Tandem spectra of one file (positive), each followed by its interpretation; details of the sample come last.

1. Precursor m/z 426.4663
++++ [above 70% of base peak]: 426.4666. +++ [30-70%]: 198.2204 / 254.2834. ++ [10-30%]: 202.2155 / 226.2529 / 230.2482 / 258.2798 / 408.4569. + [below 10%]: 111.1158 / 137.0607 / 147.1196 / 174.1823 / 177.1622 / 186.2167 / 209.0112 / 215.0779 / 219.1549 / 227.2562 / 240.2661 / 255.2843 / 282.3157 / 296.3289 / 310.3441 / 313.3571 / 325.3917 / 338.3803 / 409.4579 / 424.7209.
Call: Composition C28H60NO+; not identified further. Confidence 0.94. It comes off at 631 s.
Peak assignments: 111.1158 C8H15+; 198.2204 C13H28N+; 202.2155 C12H28NO+; 226.2529 C15H32N+; 230.2482 C14H32NO+; 254.2834 C17H36N+; 258.2798 C16H36NO+; 282.3157 C19H40N+; 296.3289 C20H42N+; 408.4569 C28H58N+ (H2O lost); 426.4666 precursor
Structure candidates for C28H59NO [M+H]+, most likely first: 0.14 1-(hexadecylamino)dodecan-2-ol, CCCCCCCCCCCCCCCCNCC(O)CCCCCCCCCC; 0.12 N,N-di(tetradecyl)hydroxylamine, CCCCCCCCCCCCCCN(O)CCCCCCCCCCCCCC; 0.10 1-(dodecylamino)hexadecan-2-ol, CCCCCCCCCCCCCCC(O)CNCCCCCCCCCCCC; 0.06 1-[butyl(dodecyl)amino]dodecan-3-ol, CCCCCCCCCCCCN(CCCC)CCC(O)CCCCCCCCC; 0.58 other

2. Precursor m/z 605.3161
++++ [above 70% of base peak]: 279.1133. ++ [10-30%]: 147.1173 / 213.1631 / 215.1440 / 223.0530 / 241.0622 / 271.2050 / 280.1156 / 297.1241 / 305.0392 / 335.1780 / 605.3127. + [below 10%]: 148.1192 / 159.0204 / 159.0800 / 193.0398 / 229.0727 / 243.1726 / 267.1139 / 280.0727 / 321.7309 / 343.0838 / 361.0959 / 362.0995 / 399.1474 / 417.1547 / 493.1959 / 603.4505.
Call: Tentative: Bis (2,4-di-tert-butylphenyl) pentaerythritol diphosphite (C33H50O6P2, [M+H]+), CC(C)(C)c1ccc(OP2OCC3(CO2)COP(Oc2ccc(C(C)(C)C)cc2C(C)(C)C)OC3)c(C(C)(C)C)c1, or a close isomer. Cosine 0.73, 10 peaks. It comes off at 608 s.
Peak assignments: 159.0800 C11H11O+; 213.1631 C16H21+; 215.1440 C15H19O+; 243.1726 C17H23O+; 271.2050 C19H27O+; 335.1780 C19H28O3P+; 605.3127 precursor

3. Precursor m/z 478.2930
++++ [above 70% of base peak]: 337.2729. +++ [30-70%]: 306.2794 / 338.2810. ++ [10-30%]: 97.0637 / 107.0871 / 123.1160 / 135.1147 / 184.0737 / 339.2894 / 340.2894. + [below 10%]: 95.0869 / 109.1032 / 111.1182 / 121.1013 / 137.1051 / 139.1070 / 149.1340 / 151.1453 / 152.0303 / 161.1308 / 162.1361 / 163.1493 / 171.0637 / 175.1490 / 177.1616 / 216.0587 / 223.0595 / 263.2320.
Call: Composition C23H45NO7P+; not identified further. Likely class: Glycerophospholipids. Confidence 0.99. It comes off at 358 s.
Peak assignments: 97.0637 C6H9O+; 121.1013 C9H13+; 123.1160 C9H15+; 175.1490 C13H19+; 184.0737 C5H15NO4P+; 306.2794 C20H36NO+; 337.2729 C21H37O3+; 338.2810 C17H41NO3P+; 339.2894 C21H39O3+

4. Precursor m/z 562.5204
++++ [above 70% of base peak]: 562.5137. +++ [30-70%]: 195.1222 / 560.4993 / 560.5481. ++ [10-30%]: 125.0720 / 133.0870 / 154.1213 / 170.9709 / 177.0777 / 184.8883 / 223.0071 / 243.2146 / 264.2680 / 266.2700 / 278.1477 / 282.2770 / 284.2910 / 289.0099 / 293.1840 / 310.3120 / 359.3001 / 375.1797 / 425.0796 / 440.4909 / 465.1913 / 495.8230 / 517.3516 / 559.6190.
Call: Lipid: Cer 18:1;O2/18:2 (C36H67NO3, [M+H]+). It comes off at 682 s.
Peak assignments: 264.2680 C18H34N+; 282.2770 C18H36NO+; 310.3120 C20H40NO+; 562.5137 precursor

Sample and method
Study organism: Pseudomonas aeruginosa group
Instrument: maXis
Material: sputum culture in artificial CF medium
Setting: pH 5
Health: cystic fibrosis
Project: WinCF pH Experiments
